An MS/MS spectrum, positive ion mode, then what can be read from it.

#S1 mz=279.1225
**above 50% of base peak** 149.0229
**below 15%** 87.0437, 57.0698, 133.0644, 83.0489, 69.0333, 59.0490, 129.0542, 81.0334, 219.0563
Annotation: Fragments: 149.0229 C8H5O3+, 133.0644 C9H9O+, 87.0437 C4H7O2+, 57.0698 C4H9+. C15H19O5+; most likely C15H18O5 as [M+H]+. No structure assigned. Eluted at 692 s.

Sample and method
Sample origin: Homo sapiens
Mass spectrometer: Orbitrap Eclipse
Sample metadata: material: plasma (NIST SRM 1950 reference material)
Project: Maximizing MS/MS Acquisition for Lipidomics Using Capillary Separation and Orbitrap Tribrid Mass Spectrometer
